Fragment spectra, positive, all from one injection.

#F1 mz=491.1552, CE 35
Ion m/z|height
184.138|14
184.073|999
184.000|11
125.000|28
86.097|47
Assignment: Not annotated. Observed at 7.8 min.

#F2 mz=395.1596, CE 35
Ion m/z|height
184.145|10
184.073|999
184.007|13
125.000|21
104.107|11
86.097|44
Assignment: Not annotated. Observed at 7.9 min.

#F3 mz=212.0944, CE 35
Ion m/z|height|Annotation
212.095|999|C7H18NO4S+ (precursor)
168.069|31|C5H14NO3S+ loss of C2H4O
123.011|57|C3H7O3S+ loss of C4H11NO
90.092|70|C4H12NO+ loss of C3H6O3S
72.081|18|C4H10N+ loss of C3H8O4S
58.066|6|C3H8N+ loss of C4H10O4S
Assignment: Ion formula C7H18NO4S+; adduct and structure open. Observed at 8.0 min.

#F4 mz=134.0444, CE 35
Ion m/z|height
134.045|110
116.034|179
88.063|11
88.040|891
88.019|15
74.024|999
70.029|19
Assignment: Unassigned. Observed at 8.1 min.

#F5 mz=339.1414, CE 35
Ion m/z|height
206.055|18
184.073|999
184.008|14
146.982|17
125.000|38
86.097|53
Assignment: No annotation. Observed at 8.1 min.

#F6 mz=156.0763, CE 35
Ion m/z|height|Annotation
156.076|243|C6H10N3O2+ (precursor)
110.071|999|C5H8N3+ histidine immonium
110.041|18|
95.061|60|C5H7N2+ loss of CH3NO2
93.045|18|
83.061|27|
Assignment: histidine, NC(Cc1c[nH]cn1)C(=O)O; C6H9N3O2, [M+H]+. No standard was run. Observed at 8.2 min.
Ranked candidates for C6H9N3O2 [M+H]+: histidine, NC(Cc1c[nH]cn1)C(=O)O (91%); something else (9%)

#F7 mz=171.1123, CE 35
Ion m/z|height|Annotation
171.112|999|C8H15N2O2+ (precursor)
154.086|46|C8H12NO2+ loss of NH3
153.102|21|C8H13N2O+ loss of H2O
142.086|29|C7H12NO2+ loss of CH3N
126.091|41|C7H12NO+ loss of CH3NO
125.107|300|C7H13N2+ loss of CH2O2
114.091|30|C6H12NO+ loss of C2H3NO
89.071|95|C3H9N2O+ loss of C5H6O
83.086|23|C6H11+ loss of C2H4N2O2
72.045|57|C3H6NO+ loss of C5H9NO
Assignment: Ion formula C8H15N2O2+; adduct and structure open. Observed at 8.3 min.
Ranked candidates for C8H14N2O2 [M+H]+: 1,5-diazecane-2,6-dione, O=C1CCCCNC(=O)CCN1 (10%); something else (90%)

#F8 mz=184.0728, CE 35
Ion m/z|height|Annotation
184.073|999|C5H15NO4P+ (precursor)
125.000|281|C2H6O4P+ loss of C3H9N
104.107|9|
98.984|11|
86.118|8|
86.097|355|C5H12N+ loss of H3PO4
71.073|7|
60.081|42|C3H10N+ loss of C2H5O4P
Assignment: Ion formula C5H15NO4P+; adduct and structure open. Possibly formed in the source. Observed at 8.6 min.

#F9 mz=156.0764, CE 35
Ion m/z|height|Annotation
156.076|253|C6H10N3O2+ (precursor)
110.105|14|
110.071|999|C5H8N3+ histidine immonium
110.043|14|
95.061|54|C5H7N2+ loss of CH3NO2
93.045|18|C5H5N2+ loss of CH5NO2
83.061|26|C4H7N2+ from *Cc1cnc[nH]1
82.053|10|
Assignment: Level 2: histidine | C6H9N3O2 | [M+H]+ | C(N)(Cc1cnc[nH]1)C(=O)O. Observed at 8.6 min.

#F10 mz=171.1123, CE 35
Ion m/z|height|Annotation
171.112|999|C8H15N2O2+ (precursor)
154.086|49|C8H12NO2+ loss of NH3
153.102|22|C8H13N2O+ loss of H2O
142.086|37|C7H12NO2+ loss of CH3N
126.091|39|C7H12NO+ loss of CH3NO
125.107|271|C7H13N2+ loss of CH2O2
125.083|26|
114.092|44|C6H12NO+ loss of C2H3NO
89.071|101|C3H9N2O+ loss of C5H6O
72.045|51|C3H6NO+ loss of C5H9NO
Assignment: Ion formula C8H15N2O2+; adduct and structure open. Observed at 8.7 min.
Ranked candidates for C8H14N2O2 [M+H]+: 1,5-diazecane-2,6-dione, O=C1CCCCNC(=O)CCN1 (10%); something else (90%)

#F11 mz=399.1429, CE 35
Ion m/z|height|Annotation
298.097|31|C11H16N5O3S+ loss of C4H7NO2
250.093|978|C10H12N5O3+ from *CC1OC(n2cnc3c(N)ncnc32)C(O)C1O
163.042|25|C6H11O3S+
145.032|47|C6H9O2S+
136.062|999|
102.055|417|C4H8NO2+
97.029|637|C5H5O2+
74.061|40|C3H8NO+
74.024|25|C2H4NO2+
56.050|32|C3H6N+
Assignment: S-adenosyl-L-methionine, C15H22N6O5S, [M+H]+, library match (level 2). SMILES C[S+](CCC(N)C(=O)[O-])CC1OC(n2cnc3c(N)ncnc32)C(O)C1O. Observed at 8.8 min.

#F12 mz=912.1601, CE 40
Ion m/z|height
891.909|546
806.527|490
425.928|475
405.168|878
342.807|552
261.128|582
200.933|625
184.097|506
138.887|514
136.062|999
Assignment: No confident match or formula. Observed at 8.8 min.

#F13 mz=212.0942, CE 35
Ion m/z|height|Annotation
212.095|999|C7H18NO4S+ (precursor)
168.068|33|C5H14NO3S+ loss of C2H4O
123.011|52|C3H7O3S+ loss of C4H11NO
90.092|68|C4H12NO+ loss of C3H6O3S
90.055|6|C3H8NO2+ loss of C4H10O2S
72.081|15|C4H10N+ loss of C3H8O4S
58.066|6|C3H8N+ loss of C4H10O4S
Assignment: Ion formula C7H18NO4S+; adduct and structure open. Observed at 8.8 min.

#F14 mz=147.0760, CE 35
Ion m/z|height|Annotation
147.076|91|C5H11N2O3+ (precursor)
130.088|20|
130.050|999|C5H8NO3+ loss of NH3
130.006|14|
123.964|130|
102.055|30|C4H8NO2+ loss of CH3NO
101.071|58|C4H9N2O+ loss of CH2O2
84.065|12|
84.045|689|C4H6NO+ loss of CH5NO2
Assignment: Glutamine, C5H10N2O3, [M+H]+, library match (level 2). SMILES N=C(O)CCC(N)C(=O)O. Observed at 8.9 min.

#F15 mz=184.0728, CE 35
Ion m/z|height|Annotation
184.073|999|C5H15NO4P+ (precursor)
125.035|5|
125.000|291|C2H6O4P+ loss of C3H9N
104.107|12|
98.984|11|
86.117|7|
86.097|380|C5H12N+ loss of H3PO4
86.075|6|
71.073|5|
60.081|49|C3H10N+ loss of C2H5O4P
Assignment: Ion formula C5H15NO4P+; adduct and structure open. Observed at 8.9 min.

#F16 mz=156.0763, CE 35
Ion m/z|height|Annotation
156.076|271|C6H10N3O2+ (precursor)
110.102|19|
110.071|999|C5H8N3+ histidine immonium
95.061|54|C5H7N2+ loss of CH3NO2
93.045|17|
83.061|25|
Assignment: histidine, NC(Cc1c[nH]cn1)C(=O)O; C6H9N3O2, [M+H]+. No standard was run. Likely class: Carboxylic acids and derivatives. Observed at 8.9 min.
Ranked candidates for C6H9N3O2 [M+H]+: histidine, NC(Cc1c[nH]cn1)C(=O)O (91%); something else (9%)

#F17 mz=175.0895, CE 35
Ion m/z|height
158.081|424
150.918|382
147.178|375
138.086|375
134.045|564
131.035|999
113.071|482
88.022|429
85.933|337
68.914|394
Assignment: No confident match or formula. Observed at 9.0 min.

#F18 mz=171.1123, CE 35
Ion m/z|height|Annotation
171.112|999|C8H15N2O2+ (precursor)
154.086|50|C8H12NO2+ loss of NH3
142.086|49|C7H12NO2+ loss of CH3N
126.091|48|C7H12NO+ loss of CH3NO
125.107|283|C7H13N2+ loss of CH2O2
125.000|50|
114.091|51|C6H12NO+ loss of C2H3NO
98.984|133|
89.071|120|C3H9N2O+ loss of C5H6O
72.045|68|C3H6NO+ loss of C5H9NO
Assignment: Ion formula C8H15N2O2+; adduct and structure open. Observed at 9.1 min.
Ranked candidates for C8H14N2O2 [M+H]+: 1,5-diazecane-2,6-dione, O=C1CCCCNC(=O)CCN1 (10%); something else (90%)

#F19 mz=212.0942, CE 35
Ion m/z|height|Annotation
212.094|999|C7H18NO4S+ (precursor)
168.068|31|C5H14NO3S+ loss of C2H4O
123.011|59|C3H7O3S+ loss of C4H11NO
90.092|72|C4H12NO+ loss of C3H6O3S
72.081|18|C4H10N+ loss of C3H8O4S
58.066|7|C3H8N+ loss of C4H10O4S
Assignment: Ion formula C7H18NO4S+; adduct and structure open. Likely class: Organic sulfonic acids and derivatives. Observed at 9.2 min.

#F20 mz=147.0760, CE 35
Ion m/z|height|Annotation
147.076|96|C5H11N2O3+ (precursor)
130.050|999|C5H8NO3+ loss of NH3
123.964|165|
102.056|42|C4H8NO2+ loss of CH3NO
101.071|77|C4H9N2O+ loss of CH2O2
84.066|12|
84.045|742|C4H6NO+ loss of CH5NO2
64.928|15|
53.068|10|
Assignment: Neutral formula C5H10N2O3 ([M+H]+); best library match Glutamine, SMILES N=C(O)CCC(N)C(=O)O. Observed at 9.2 min.

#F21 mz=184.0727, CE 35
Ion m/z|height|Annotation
184.073|999|C5H15NO4P+ (precursor)
125.037|7|
125.000|321|C2H6O4P+ loss of C3H9N
104.107|9|
98.984|15|
86.118|8|
86.097|371|C5H12N+ loss of H3PO4
71.073|13|
60.081|50|C3H10N+ loss of C2H5O4P
Assignment: Ion formula C5H15NO4P+; adduct and structure open. Observed at 9.3 min.

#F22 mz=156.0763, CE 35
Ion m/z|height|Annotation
156.076|242|C6H10N3O2+ (precursor)
110.071|999|C5H8N3+ histidine immonium
110.041|17|
95.061|60|C5H7N2+ loss of CH3NO2
93.045|16|
83.061|25|
Assignment: histidine, NC(Cc1c[nH]cn1)C(=O)O; C6H9N3O2, [M+H]+. No standard was run. Observed at 9.3 min.
Ranked candidates for C6H9N3O2 [M+H]+: histidine, NC(Cc1c[nH]cn1)C(=O)O (91%); something else (9%)

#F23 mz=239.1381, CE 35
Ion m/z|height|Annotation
239.139|316|C12H19N2O3+ (precursor)
221.128|112|C12H17N2O2+ loss of H2O
212.128|229|C11H18NO3+ loss of HCN
194.118|46|C11H16NO2+ loss of CH3NO
193.133|999|C11H17N2O+ loss of CH2O2
176.107|120|C11H14NO+ loss of CH5NO2
166.123|58|C10H16NO+ loss of C2H3NO2
165.138|142|C10H17N2+ loss of C2H2O3
164.107|67|C10H14NO+ loss of C2H5NO2
148.111|51|C10H14N+ loss of C2H5NO3
Assignment: Ion formula C12H19N2O3+; adduct and structure open. Observed at 9.3 min.
Ranked candidates for C12H18N2O3 [M+H]+: O=C(O)C1C2CNCC(C2)C2CCCC(=O)N21 (4%); 2-amino-6-(2-formyl-5-methylpyrrol-1-yl)hexanoic acid, Cc1ccc(C=O)n1CCCCC(N)C(=O)O (in silico) (4%); O=C(O)C1CC2(CN1)CC1(CCCC1)NC2=O (3%); something else (89%)

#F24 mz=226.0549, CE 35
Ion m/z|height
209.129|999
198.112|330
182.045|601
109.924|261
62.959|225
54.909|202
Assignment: Not annotated. Observed at 9.5 min.

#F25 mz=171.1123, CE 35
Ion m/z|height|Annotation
171.112|999|C8H15N2O2+ (precursor)
154.086|66|C8H12NO2+ loss of NH3
153.102|26|C8H13N2O+ loss of H2O
142.086|50|C7H12NO2+ loss of CH3N
126.091|68|C7H12NO+ loss of CH3NO
125.107|282|C7H13N2+ loss of CH2O2
114.091|52|C6H12NO+ loss of C2H3NO
98.984|46|
89.071|99|C3H9N2O+ loss of C5H6O
72.045|57|C3H6NO+ loss of C5H9NO
Assignment: Ion formula C8H15N2O2+; adduct and structure open. Observed at 9.5 min.

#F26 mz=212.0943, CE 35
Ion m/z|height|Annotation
212.094|999|C7H18NO4S+ (precursor)
168.068|37|C5H14NO3S+ loss of C2H4O
123.011|56|C3H7O3S+ loss of C4H11NO
90.092|76|C4H12NO+ loss of C3H6O3S
72.081|22|C4H10N+ loss of C3H8O4S
58.066|6|C3H8N+ loss of C4H10O4S
Assignment: Ion formula C7H18NO4S+; adduct and structure open. Likely class: Organic sulfonic acids and derivatives. Observed at 9.6 min.

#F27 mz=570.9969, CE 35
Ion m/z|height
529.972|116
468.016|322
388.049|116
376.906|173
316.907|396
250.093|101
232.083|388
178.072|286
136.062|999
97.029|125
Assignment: Not annotated. Observed at 9.6 min.

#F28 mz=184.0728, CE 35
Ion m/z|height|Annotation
184.073|999|C5H15NO4P+ (precursor)
125.038|5|
125.000|310|C2H6O4P+ loss of C3H9N
104.107|11|
98.984|13|
86.118|7|
86.097|371|C5H12N+ loss of H3PO4
71.073|5|
60.081|47|C3H10N+ loss of C2H5O4P
Assignment: Ion formula C5H15NO4P+; adduct and structure open. Observed at 9.7 min.

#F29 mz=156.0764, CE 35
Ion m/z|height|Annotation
156.076|236|C6H10N3O2+ (precursor)
110.101|17|
110.071|999|C5H8N3+ histidine immonium
110.038|12|
95.061|50|C5H7N2+ loss of CH3NO2
93.045|16|
83.061|22|
Assignment: histidine, NC(Cc1c[nH]cn1)C(=O)O; C6H9N3O2, [M+H]+. No standard was run. Likely class: Carboxylic acids and derivatives. Observed at 9.7 min.
Ranked candidates for C6H9N3O2 [M+H]+: histidine, NC(Cc1c[nH]cn1)C(=O)O (91%); something else (9%)

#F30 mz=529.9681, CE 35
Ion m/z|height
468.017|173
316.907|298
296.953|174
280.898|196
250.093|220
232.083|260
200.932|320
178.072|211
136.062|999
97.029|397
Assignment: Not annotated. Observed at 9.8 min.

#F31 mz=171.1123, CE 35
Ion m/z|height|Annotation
171.112|999|C8H15N2O2+ (precursor)
154.086|66|C8H12NO2+ loss of NH3
153.102|29|C8H13N2O+ loss of H2O
142.086|40|C7H12NO2+ loss of CH3N
126.091|48|C7H12NO+ loss of CH3NO
125.107|275|C7H13N2+ loss of CH2O2
114.091|52|C6H12NO+ loss of C2H3NO
108.081|19|C7H10N+ loss of CH5NO2
89.071|114|C3H9N2O+ loss of C5H6O
72.045|57|C3H6NO+ loss of C5H9NO
Assignment: Ion formula C8H15N2O2+; adduct and structure open. Observed at 9.9 min.
Ranked candidates for C8H14N2O2 [M+H]+: 1,5-diazecane-2,6-dione, O=C1CCCCNC(=O)CCN1 (10%); something else (90%)

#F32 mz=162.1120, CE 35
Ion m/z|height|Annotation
162.112|999|C7H16NO3+ (precursor)
144.086|76|
141.186|79|
138.863|91|
116.071|137|C5H10NO2+ loss of C2H6O
103.039|131|C4H7O3+ loss of C3H9N
98.061|298|C5H8NO+ loss of C2H8O2
88.040|84|C3H6NO2+ loss of C4H10O
Assignment: Ion formula C7H16NO3+; adduct and structure open. Observed at 10.0 min.

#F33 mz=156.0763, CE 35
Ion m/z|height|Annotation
156.076|261|C6H10N3O2+ (precursor)
110.099|15|
110.071|999|C5H8N3+ histidine immonium
110.039|16|
95.061|57|C5H7N2+ loss of CH3NO2
93.045|12|
83.061|28|
Assignment: histidine, NC(Cc1c[nH]cn1)C(=O)O; C6H9N3O2, [M+H]+. No standard was run. Observed at 10.0 min.
Ranked candidates for C6H9N3O2 [M+H]+: histidine, NC(Cc1c[nH]cn1)C(=O)O (91%); something else (9%)

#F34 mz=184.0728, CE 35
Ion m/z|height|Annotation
184.073|999|C5H15NO4P+ (precursor)
143.010|6|
125.000|318|C2H6O4P+ loss of C3H9N
104.107|14|
98.984|11|
86.120|5|
86.097|369|C5H12N+ loss of H3PO4
86.076|6|
71.073|7|
60.081|53|C3H10N+ loss of C2H5O4P
Assignment: Ion formula C5H15NO4P+; adduct and structure open. Observed at 10.0 min.

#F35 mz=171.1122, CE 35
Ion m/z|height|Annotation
171.112|999|C8H15N2O2+ (precursor)
154.086|73|C8H12NO2+ loss of NH3
153.102|34|C8H13N2O+ loss of H2O
142.086|77|C7H12NO2+ loss of CH3N
126.091|90|C7H12NO+ loss of CH3NO
125.107|262|C7H13N2+ loss of CH2O2
114.091|62|C6H12NO+ loss of C2H3NO
108.081|25|C7H10N+ loss of CH5NO2
89.071|107|C3H9N2O+ loss of C5H6O
72.045|53|C3H6NO+ loss of C5H9NO
Assignment: Ion formula C8H15N2O2+; adduct and structure open. Observed at 10.3 min.

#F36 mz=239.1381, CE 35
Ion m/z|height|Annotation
239.138|291|C12H19N2O3+ (precursor)
221.128|103|C12H17N2O2+ loss of H2O
212.127|206|C11H18NO3+ loss of HCN
194.118|47|C11H16NO2+ loss of CH3NO
193.133|999|C11H17N2O+ loss of CH2O2
176.107|92|C11H14NO+ loss of CH5NO2
166.122|63|C10H16NO+ loss of C2H3NO2
165.138|116|C10H17N2+ loss of C2H2O3
164.107|62|C10H14NO+ loss of C2H5NO2
148.112|58|C10H14N+ loss of C2H5NO3
Assignment: Ion formula C12H19N2O3+; adduct and structure open. Likely class: Carboxylic acids and derivatives. Observed at 10.3 min.
Ranked candidates for C12H18N2O3 [M+H]+: O=C(O)C1C2CNCC(C2)C2CCCC(=O)N21 (4%); 2-amino-6-(2-formyl-5-methylpyrrol-1-yl)hexanoic acid, Cc1ccc(C=O)n1CCCCC(N)C(=O)O (in silico) (4%); O=C(O)C1CC2(CN1)CC1(CCCC1)NC2=O (3%); something else (89%)

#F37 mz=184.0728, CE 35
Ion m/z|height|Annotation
184.073|999|C5H15NO4P+ (precursor)
143.010|6|
125.000|299|C2H6O4P+ loss of C3H9N
104.107|14|
98.984|16|H4O4P+ loss of C5H11N
86.119|5|
86.097|382|C5H12N+ loss of H3PO4
71.073|6|
60.081|55|C3H10N+ loss of C2H5O4P
Assignment: Ion formula C5H15NO4P+; adduct and structure open. Observed at 10.4 min.

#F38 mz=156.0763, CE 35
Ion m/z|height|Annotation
156.076|263|C6H10N3O2+ (precursor)
110.104|16|
110.071|999|C5H8N3+ histidine immonium
110.044|12|
95.061|60|C5H7N2+ loss of CH3NO2
93.045|18|
83.061|25|
Assignment: histidine, NC(Cc1c[nH]cn1)C(=O)O; C6H9N3O2, [M+H]+. No standard was run. Observed at 10.4 min.
Ranked candidates for C6H9N3O2 [M+H]+: histidine, NC(Cc1c[nH]cn1)C(=O)O (91%); something else (9%)

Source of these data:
Organism or sample type: Mus musculus
MS platform: Thermo Q Exactive Orbitrap
Preparation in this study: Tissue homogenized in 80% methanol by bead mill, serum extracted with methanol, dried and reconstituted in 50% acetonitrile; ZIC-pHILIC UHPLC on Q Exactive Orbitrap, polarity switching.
Genotype: wild type dam
Time: embryonic day 10
Treatment: 13C-glucose infusion of dam for 3 hours
Material: fetal brain
Health: normal pregnancy (euglycemic)
Title: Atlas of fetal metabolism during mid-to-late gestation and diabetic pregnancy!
